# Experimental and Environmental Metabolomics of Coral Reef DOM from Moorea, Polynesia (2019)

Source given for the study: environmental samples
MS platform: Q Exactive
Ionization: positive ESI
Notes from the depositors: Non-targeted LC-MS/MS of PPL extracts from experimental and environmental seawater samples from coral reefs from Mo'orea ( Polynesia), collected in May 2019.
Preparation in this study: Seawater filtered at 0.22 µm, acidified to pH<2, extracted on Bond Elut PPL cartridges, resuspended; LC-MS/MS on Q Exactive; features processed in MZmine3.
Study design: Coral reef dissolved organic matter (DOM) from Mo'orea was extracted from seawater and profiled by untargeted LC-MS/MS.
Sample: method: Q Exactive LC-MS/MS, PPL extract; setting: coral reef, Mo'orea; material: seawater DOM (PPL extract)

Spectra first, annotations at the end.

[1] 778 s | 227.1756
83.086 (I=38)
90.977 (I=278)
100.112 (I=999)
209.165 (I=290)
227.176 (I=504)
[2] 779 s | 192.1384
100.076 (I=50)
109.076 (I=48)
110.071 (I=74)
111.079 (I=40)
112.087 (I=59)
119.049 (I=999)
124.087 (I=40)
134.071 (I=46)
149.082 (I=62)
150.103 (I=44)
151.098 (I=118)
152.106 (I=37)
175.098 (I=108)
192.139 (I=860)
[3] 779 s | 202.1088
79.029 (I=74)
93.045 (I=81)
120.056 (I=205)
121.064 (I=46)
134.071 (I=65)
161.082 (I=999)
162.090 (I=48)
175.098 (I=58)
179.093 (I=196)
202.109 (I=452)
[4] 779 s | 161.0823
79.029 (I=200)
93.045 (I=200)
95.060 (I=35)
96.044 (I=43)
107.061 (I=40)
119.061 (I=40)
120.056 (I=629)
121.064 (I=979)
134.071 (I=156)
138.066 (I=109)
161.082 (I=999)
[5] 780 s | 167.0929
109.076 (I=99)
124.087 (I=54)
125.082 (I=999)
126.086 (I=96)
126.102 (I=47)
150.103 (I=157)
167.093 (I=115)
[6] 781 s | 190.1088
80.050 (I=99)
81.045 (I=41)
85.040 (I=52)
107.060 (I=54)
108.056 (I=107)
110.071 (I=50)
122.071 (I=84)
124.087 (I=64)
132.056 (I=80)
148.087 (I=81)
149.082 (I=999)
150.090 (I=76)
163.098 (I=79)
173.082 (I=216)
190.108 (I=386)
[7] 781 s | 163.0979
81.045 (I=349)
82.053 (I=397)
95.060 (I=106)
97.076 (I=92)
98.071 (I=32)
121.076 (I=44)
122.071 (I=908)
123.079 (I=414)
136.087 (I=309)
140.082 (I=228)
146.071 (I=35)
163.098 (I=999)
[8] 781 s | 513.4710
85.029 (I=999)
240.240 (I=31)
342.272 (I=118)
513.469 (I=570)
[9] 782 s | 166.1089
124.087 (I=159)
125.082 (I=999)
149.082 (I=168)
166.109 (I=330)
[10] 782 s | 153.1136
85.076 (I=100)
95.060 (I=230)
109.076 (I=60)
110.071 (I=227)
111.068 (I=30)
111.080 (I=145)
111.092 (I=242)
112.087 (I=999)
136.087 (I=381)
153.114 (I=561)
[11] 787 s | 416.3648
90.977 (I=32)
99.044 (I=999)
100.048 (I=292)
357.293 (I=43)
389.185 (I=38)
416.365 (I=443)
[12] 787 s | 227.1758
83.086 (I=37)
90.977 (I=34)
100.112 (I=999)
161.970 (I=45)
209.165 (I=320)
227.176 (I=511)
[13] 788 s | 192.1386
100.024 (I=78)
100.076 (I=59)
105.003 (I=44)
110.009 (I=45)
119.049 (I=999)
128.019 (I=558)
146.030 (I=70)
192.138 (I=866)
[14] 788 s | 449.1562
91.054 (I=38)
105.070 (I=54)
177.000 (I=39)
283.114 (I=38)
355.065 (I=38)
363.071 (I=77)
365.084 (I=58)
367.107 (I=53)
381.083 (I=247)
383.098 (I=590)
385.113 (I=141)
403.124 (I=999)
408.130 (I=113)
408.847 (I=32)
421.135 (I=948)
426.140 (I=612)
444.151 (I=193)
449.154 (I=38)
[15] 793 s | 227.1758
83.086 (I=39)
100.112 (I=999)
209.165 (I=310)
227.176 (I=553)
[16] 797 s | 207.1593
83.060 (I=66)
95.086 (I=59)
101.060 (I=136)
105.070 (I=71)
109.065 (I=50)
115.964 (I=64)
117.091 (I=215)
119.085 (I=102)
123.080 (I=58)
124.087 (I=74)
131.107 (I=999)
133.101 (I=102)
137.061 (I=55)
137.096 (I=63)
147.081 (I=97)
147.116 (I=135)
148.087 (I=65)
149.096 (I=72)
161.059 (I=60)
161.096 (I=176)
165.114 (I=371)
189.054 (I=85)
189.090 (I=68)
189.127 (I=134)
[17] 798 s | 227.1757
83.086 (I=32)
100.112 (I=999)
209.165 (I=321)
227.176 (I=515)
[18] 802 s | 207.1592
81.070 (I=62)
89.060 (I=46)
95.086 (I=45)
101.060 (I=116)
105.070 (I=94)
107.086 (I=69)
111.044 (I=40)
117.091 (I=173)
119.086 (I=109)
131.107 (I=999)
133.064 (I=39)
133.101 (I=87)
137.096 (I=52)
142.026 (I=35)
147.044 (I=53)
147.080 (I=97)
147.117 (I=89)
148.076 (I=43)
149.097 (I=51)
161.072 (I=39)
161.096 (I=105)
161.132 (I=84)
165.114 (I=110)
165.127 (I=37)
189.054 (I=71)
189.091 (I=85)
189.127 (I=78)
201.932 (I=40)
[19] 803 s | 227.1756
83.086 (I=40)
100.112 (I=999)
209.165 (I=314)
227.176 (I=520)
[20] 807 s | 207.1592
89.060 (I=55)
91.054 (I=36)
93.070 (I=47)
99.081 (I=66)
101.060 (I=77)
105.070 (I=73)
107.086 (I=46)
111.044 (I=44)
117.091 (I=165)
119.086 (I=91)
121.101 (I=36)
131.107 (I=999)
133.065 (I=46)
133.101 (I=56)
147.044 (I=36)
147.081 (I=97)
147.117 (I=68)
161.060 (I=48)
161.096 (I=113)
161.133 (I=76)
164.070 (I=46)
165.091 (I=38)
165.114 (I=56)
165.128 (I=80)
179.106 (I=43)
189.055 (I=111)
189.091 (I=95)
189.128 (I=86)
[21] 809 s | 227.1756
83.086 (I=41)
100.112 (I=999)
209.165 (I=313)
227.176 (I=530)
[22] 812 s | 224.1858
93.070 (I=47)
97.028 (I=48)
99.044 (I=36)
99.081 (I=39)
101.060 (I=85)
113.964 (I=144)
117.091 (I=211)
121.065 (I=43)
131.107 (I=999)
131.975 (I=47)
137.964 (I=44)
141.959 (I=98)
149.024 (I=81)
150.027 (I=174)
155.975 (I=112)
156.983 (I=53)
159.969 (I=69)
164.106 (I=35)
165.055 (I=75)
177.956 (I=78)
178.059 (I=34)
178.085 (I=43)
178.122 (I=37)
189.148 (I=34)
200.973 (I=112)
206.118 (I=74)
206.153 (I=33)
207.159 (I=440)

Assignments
1 (227.1756): Ion formula C12H23N2O2+; adduct and structure open.
Peak assignments: 227.176: precursor; 209.165: C12H21N2O+; 100.112: C6H14N+
2 (192.1384): Ion formula C12H18NO+; adduct and structure open.
Peak assignments: 192.139: precursor; 119.049: C8H7O+; 100.076: C5H10NO+
3 (202.1088): Ion formula C10H12N5+; adduct and structure open.
Peak assignments: 202.109: precursor; 175.098: C9H11N4+; 161.082: C8H9N4+; 134.071: C7H8N3+; 120.056: C6H6N3+; 93.045: C5H5N2+; 79.029: C4H3N2+
4 (161.0823): Ion formula C8H9N4+; adduct and structure open.
Peak assignments: 161.082: precursor; 134.071: C7H8N3+; 121.064: C6H7N3+•; 120.056: C6H6N3+; 119.061: C7H7N2+; 107.061: C6H7N2+; 93.045: C5H5N2+; 79.029: C4H3N2+
5 (167.0929): Ion C7H11N4O+, likely [M+H]+ of C7H10N4O; structure open.
Peak assignments: 167.093: precursor; 125.082: C5H9N4+; 124.087: C6H10N3+; 109.076: C6H9N2+
Chance of each structure for C7H10N4O [M+H]+: CC(=O)Nc1nc(C)nc(C)n1 (in silico) (6%); CC(=O)Nc1nnc(C)c(C)n1 (in silico) (5%); N-[6-(methylamino)pyrimidin-4-yl]acetamide, CNc1cc(NC(C)=O)ncn1 (4%); something else (85%)
6 (190.1088): Ion formula C9H12N5+; adduct and structure open.
Peak assignments: 190.108: precursor; 173.082: C9H9N4+; 163.098: C8H11N4+; 149.082: C7H9N4+; 148.087: C8H10N3+; 132.056: C7H6N3+; 124.087: C6H10N3+; 122.071: C6H8N3+; 110.071: C5H8N3+; 108.056: C5H6N3+; 107.060: C6H7N2+; 81.045: C4H5N2+; 80.050: C5H6N+
7 (163.0979): Ion formula C8H11N4+; adduct and structure open.
Peak assignments: 163.098: precursor; 136.087: C7H10N3+; 123.079: C6H9N3+•; 122.071: C6H8N3+; 121.076: C7H9N2+; 97.076: C5H9N2+; 95.060: C5H7N2+; 81.045: C4H5N2+
8 (513.4710): No annotation.
9 (166.1089): Ion formula C7H12N5+; adduct and structure open.
Peak assignments: 166.109: precursor; 149.082: C7H9N4+; 125.082: C5H9N4+; 124.087: C6H10N3+
10 (153.1136): Ion formula C7H13N4+; adduct and structure open.
Peak assignments: 153.114: precursor; 136.087: C7H10N3+; 112.087: C5H10N3+; 111.092: C6H11N2+; 110.071: C5H8N3+; 109.076: C6H9N2+; 95.060: C5H7N2+; 85.076: C4H9N2+
11 (416.3648): No confident match or formula.
12 (227.1758): Ion formula C12H23N2O2+; adduct and structure open.
Peak assignments: 227.176: precursor; 209.165: C12H21N2O+; 100.112: C6H14N+
13 (192.1386): Ion formula C12H18NO+; adduct and structure open.
Peak assignments: 192.138: precursor; 119.049: C8H7O+; 100.076: C5H10NO+
14 (449.1562): Unknown.
15 (227.1758): Ion formula C12H23N2O2+; adduct and structure open.
Peak assignments: 227.176: precursor; 209.165: C12H21N2O+; 100.112: C6H14N+
16 (207.1593): Ion C10H23O4+, likely [M+H]+ of C10H22O4; structure open.
Peak assignments: 137.096: C9H13O+; 131.107: C7H15O2+; 123.080: C8H11O+; 119.085: C9H11+; 117.091: C6H13O2+; 109.065: C7H9O+; 105.070: C8H9+; 101.060: C5H9O2+; 95.086: C7H11+
17 (227.1757): Ion formula C12H23N2O2+; adduct and structure open.
Peak assignments: 227.176: precursor; 209.165: C12H21N2O+; 100.112: C6H14N+
18 (207.1592): Ion C10H23O4+, likely [M+H]+ of C10H22O4; structure open. Class: Organooxygen compounds.
Peak assignments: 137.096: C9H13O+; 131.107: C7H15O2+; 119.086: C9H11+; 117.091: C6H13O2+; 107.086: C8H11+; 105.070: C8H9+; 101.060: C5H9O2+; 95.086: C7H11+; 89.060: C4H9O2+; 81.070: C6H9+
19 (227.1756): Ion formula C12H23N2O2+; adduct and structure open.
Peak assignments: 227.176: precursor; 209.165: C12H21N2O+; 100.112: C6H14N+; 83.086: C6H11+
20 (207.1592): Ion C10H23O4+, likely [M+H]+ of C10H22O4; structure open.
Peak assignments: 131.107: C7H15O2+; 119.086: C9H11+; 117.091: C6H13O2+; 107.086: C8H11+; 105.070: C8H9+; 101.060: C5H9O2+; 99.081: C6H11O+; 93.070: C7H9+; 89.060: C4H9O2+
21 (227.1756): Ion formula C12H23N2O2+; adduct and structure open.
Peak assignments: 227.176: precursor; 209.165: C12H21N2O+; 100.112: C6H14N+; 83.086: C6H11+
22 (224.1858): Ion C10H26NO4+, likely [M+NH4]+ of C10H22O4; structure open.
Peak assignments: 207.159: C10H23O4+; 131.107: C7H15O2+; 117.091: C6H13O2+; 101.060: C5H9O2+; 93.070: C7H9+
